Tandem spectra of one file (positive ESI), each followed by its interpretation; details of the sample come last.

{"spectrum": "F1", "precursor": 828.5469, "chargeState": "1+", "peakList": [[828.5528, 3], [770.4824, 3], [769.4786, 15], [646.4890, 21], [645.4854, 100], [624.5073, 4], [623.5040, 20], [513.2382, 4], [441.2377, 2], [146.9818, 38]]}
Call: Ion C46H80NNaO8P+, likely [M+Na]+ of C46H80NO8P; structure open. Class: Glycerophospholipids. Observed at 1083 s.

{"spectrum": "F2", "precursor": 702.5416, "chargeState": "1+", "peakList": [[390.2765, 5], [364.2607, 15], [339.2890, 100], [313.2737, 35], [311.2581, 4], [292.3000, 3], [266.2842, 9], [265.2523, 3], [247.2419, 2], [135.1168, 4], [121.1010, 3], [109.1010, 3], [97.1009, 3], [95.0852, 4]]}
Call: Ion C39H77NO7P+, likely [M+H]+ of C39H76NO7P; structure open. Class: Glycerophospholipids. Observed at 1296 s.

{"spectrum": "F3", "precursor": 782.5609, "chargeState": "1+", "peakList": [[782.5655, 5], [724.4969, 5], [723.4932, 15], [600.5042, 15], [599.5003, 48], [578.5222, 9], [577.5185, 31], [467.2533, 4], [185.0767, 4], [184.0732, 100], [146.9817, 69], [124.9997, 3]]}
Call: Fragments: 723.4932 C39H73NaO8P+, 146.9817 C2H5NaO4P+. Ion formula C42H82NNaO8P+; adduct and structure open. Class: Glycerophospholipids. Observed at 1220 s.

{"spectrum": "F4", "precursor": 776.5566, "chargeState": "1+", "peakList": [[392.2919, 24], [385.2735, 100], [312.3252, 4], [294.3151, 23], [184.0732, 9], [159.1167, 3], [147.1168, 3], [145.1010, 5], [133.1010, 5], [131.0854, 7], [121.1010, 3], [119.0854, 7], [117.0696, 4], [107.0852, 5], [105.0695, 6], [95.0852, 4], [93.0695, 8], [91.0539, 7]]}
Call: Main product ions: 392.2919 C20H43NO4P+, 385.2735 C25H37O3+, 294.3151 C20H40N+, 184.0732 C5H15NO4P+. Ion formula C45H79NO7P+; adduct and structure open. Class: Glycerophospholipids. Observed at 1276 s.

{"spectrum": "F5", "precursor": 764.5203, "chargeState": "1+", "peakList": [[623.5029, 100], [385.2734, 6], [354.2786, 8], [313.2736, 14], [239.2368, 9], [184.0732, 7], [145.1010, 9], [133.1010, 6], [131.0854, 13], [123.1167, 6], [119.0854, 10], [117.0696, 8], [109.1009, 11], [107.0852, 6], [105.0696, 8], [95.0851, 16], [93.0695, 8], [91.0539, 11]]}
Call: Fragment formulas: 313.2736 C19H37O3+, 131.0854 C10H11+, 95.0851 C7H11+. Ion formula C43H75NO8P+; adduct and structure open. Class: Glycerophospholipids. Observed at 1108 s.

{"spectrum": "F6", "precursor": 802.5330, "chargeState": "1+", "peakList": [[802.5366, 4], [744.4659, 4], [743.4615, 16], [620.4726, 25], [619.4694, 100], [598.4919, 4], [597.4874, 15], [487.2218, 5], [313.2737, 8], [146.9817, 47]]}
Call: Assigned ions: 743.4615 C41H69NaO8P+, 597.4874 C39H65O4+, 146.9817 C2H5NaO4P+. Ion C44H78NNaO8P+, likely [M+Na]+ of C44H78NO8P; structure open. Class: Glycerophospholipids. Observed at 1028 s.

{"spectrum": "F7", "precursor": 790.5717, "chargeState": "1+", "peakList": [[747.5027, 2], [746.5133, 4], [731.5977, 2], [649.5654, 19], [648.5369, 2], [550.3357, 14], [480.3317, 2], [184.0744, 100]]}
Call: [M+H]+ of PC O-38:7, C46H80NO7P (rule-based lipid annotation). Observed at 1143 s.

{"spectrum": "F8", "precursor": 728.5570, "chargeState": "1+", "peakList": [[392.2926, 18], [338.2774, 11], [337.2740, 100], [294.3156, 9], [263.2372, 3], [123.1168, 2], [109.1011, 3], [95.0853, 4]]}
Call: Peaks explained: 392.2926 C20H43NO4P+, 337.2740 C21H37O3+, 294.3156 C20H40N+. Ion formula C41H79NO7P+; adduct and structure open. Class: Glycerophospholipids. Observed at 1313 s.

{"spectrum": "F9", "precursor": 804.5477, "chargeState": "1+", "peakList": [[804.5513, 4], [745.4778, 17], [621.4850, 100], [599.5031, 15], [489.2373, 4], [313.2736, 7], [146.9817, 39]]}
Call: Assigned ions: 745.4778 C41H71NaO8P+, 146.9817 C2H5NaO4P+. Ion C44H80NNaO8P+, likely [M+Na]+ of C44H80NO8P; structure open. Class: Glycerophospholipids. Observed at 1117 s.

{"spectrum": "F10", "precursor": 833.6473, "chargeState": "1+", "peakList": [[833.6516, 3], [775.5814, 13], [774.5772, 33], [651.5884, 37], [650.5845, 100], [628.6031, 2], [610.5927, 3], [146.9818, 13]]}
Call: Assigned ions: 774.5772 C44H82NNaO6P+, 146.9818 C2H5NaO4P+. Ion C47H91N2NaO6P+, likely [M+Na]+ of C47H91N2O6P; structure open. Class: Sphingolipids. Observed at 1318 s.

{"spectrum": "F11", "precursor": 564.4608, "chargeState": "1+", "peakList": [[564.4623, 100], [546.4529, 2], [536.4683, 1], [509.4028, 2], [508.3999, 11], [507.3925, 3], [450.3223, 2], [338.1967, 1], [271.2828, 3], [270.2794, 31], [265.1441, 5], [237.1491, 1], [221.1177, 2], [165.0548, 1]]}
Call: C34H62NO5+ fits the precursor and fragments; [M+H]+ of C34H61NO5. Structure not assigned. Observed at 878 s.

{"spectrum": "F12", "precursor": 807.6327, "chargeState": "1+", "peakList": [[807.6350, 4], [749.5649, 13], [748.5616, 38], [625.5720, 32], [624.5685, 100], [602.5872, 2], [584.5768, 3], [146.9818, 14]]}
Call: Fragments: 748.5616 C42H80NNaO6P+, 146.9818 C2H5NaO4P+. [M+Na]+ of SM 40:2;O2, C45H89N2O6P. Observed at 1325 s.

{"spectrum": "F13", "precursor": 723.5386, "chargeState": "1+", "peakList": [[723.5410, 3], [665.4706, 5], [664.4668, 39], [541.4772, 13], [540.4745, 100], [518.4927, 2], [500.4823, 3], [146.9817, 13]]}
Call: Assigned ions: 664.4668 C36H68NNaO6P+, 146.9817 C2H5NaO4P+. [M+Na]+ of SM 34:2;O2, C39H77N2O6P. Observed at 972 s.

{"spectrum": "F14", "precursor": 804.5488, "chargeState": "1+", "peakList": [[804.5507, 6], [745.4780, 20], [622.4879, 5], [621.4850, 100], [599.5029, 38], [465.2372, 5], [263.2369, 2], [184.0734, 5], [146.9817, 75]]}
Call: Peaks explained: 745.4780 C41H71NaO8P+, 465.2372 C23H39NaO6P+, 146.9817 C2H5NaO4P+. Ion C44H80NNaO8P+, likely [M+Na]+ of C44H80NO8P; structure open. Class: Glycerophospholipids. Observed at 1051 s.

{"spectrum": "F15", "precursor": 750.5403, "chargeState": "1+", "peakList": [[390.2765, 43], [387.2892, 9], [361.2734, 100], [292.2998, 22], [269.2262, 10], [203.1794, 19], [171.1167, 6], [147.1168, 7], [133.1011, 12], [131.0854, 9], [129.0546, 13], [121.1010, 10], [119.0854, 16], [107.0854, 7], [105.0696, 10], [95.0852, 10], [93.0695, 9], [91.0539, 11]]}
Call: Fragments: 390.2765 C20H41NO4P+, 361.2734 C23H37O3+, 292.2998 C20H38N+. Ion formula C43H77NO7P+; adduct and structure open. Class: Glycerophospholipids. Observed at 1215 s.

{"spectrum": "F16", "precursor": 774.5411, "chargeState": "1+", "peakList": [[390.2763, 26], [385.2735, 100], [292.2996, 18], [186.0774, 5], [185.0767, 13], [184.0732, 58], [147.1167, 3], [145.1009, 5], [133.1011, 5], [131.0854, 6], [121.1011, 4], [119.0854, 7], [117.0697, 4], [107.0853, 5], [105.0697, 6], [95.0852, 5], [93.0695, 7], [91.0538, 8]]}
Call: Main product ions: 390.2763 C20H41NO4P+, 385.2735 C25H37O3+, 292.2996 C20H38N+, 184.0732 C5H15NO4P+. Ion formula C45H77NO7P+; adduct and structure open. Class: Glycerophospholipids. Observed at 1176 s.

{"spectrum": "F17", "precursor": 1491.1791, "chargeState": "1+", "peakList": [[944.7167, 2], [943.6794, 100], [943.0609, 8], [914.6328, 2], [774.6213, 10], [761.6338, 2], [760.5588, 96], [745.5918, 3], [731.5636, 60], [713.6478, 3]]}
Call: Unassigned. Observed at 1213 s.

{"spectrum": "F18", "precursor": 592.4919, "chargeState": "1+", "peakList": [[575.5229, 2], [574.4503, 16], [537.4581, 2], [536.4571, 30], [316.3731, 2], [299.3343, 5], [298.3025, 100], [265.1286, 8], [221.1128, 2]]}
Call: No confident match or formula. Observed at 983 s.

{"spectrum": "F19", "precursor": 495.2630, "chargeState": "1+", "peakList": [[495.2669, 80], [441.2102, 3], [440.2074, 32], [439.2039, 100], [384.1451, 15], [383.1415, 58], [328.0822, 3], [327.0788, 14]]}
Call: Main product ions: 439.2039 C26H32O4P+, 383.1415 C22H24O4P+, 327.0788 C18H16O4P+. Ion formula C30H40O4P+; adduct and structure open. Class: Organic phosphoric acids and derivatives. Observed at 1258 s.

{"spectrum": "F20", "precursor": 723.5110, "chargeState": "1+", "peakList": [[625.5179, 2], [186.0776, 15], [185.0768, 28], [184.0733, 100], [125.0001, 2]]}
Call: No confident match or formula. Observed at 1266 s.

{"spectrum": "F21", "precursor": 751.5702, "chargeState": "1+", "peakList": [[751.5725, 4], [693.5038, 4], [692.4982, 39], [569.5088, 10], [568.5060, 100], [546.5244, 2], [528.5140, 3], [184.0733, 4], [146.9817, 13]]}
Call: Fragments: 692.4982 C38H72NNaO6P+, 146.9817 C2H5NaO4P+. Ion C41H81N2NaO6P+, likely [M+Na]+ of C41H81N2O6P; structure open. Class: Sphingolipids. Observed at 1103 s.

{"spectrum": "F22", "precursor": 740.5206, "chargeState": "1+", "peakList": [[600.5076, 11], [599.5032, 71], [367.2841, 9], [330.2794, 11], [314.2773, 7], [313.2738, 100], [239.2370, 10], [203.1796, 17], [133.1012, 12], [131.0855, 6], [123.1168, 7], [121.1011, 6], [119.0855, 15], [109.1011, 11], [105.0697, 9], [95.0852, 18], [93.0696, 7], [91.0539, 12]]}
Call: Main product ions: 599.5032 C39H67O4+, 313.2738 C19H37O3+. Lipid: PE 36:4 (C41H74NO8P, [M+H]+). Observed at 1137 s.

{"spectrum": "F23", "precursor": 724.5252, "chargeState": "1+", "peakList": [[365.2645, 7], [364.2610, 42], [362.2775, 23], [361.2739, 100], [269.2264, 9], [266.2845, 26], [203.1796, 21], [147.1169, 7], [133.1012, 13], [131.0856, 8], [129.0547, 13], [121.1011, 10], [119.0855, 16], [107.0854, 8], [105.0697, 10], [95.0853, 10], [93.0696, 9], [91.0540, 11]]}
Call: Ion formula C41H75NO7P+; adduct and structure open. Class: Glycerophospholipids. Observed at 1196 s.

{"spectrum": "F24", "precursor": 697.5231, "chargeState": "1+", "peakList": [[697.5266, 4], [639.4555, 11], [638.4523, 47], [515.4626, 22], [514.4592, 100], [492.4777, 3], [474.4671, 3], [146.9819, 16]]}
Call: Assigned ions: 638.4523 C34H66NNaO6P+, 146.9819 C2H5NaO4P+. [M+Na]+ of SM 32:1;O2, C37H75N2O6P. Observed at 942 s.

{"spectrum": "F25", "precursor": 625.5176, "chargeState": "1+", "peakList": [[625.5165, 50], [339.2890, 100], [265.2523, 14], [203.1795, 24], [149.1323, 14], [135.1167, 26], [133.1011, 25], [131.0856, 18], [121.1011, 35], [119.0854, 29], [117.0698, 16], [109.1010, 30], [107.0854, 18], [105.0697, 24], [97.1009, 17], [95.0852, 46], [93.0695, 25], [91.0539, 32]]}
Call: Assigned ions: 339.2890 C21H39O3+, 121.1011 C9H13+, 95.0852 C7H11+, 91.0539 C7H7+. Ion C41H69O4+, likely [M+H-H2O]+ of C41H70O5; structure open. Class: Glycerolipids. Observed at 905 s.

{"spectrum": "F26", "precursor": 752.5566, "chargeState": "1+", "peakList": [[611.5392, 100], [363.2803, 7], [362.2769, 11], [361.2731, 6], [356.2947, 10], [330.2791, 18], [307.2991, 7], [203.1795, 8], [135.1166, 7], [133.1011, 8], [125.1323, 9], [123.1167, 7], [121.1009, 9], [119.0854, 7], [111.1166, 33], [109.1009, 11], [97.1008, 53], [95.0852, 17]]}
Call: Main product ions: 611.5392 C41H71O3+, 97.1008 C7H13+. [M+H]+ of PE O-38:5, C43H78NO7P. Observed at 1222 s.

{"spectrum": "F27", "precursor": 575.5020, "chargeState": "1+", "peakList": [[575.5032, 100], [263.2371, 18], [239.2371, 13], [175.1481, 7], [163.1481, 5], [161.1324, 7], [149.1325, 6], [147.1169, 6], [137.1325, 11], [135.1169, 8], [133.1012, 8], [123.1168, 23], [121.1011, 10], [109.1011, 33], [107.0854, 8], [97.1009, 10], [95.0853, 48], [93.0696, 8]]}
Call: Main product ions: 263.2371 C18H31O+, 123.1168 C9H15+, 109.1011 C8H13+, 95.0853 C7H11+. Ion formula C37H67O4+; adduct and structure open. Class: Glycerolipids. Observed at 900 s.

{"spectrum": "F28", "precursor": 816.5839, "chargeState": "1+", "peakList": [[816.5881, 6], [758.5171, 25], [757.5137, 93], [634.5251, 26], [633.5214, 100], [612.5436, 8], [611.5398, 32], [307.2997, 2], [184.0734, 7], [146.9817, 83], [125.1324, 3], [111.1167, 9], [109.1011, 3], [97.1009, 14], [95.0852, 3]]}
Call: Peaks explained: 757.5137 C43H75NaO7P+, 611.5398 C41H71O3+, 146.9817 C2H5NaO4P+. Ion C46H84NNaO7P+, likely [M+Na]+ of C46H84NO7P; structure open. Class: Glycerophospholipids. Observed at 1193 s.

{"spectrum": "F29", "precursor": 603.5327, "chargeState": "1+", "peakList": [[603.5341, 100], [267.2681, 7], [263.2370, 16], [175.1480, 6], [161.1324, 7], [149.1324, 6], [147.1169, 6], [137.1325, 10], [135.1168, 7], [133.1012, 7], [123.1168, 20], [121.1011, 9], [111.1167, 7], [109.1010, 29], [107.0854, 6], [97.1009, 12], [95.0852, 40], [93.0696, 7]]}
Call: Assigned ions: 123.1168 C9H15+, 109.1010 C8H13+, 95.0852 C7H11+. Ion C39H71O4+, likely [M+H-H2O]+ of C39H72O5; structure open. Class: Glycerolipids. Observed at 1021 s.

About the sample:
Species: Homo sapiens
Sample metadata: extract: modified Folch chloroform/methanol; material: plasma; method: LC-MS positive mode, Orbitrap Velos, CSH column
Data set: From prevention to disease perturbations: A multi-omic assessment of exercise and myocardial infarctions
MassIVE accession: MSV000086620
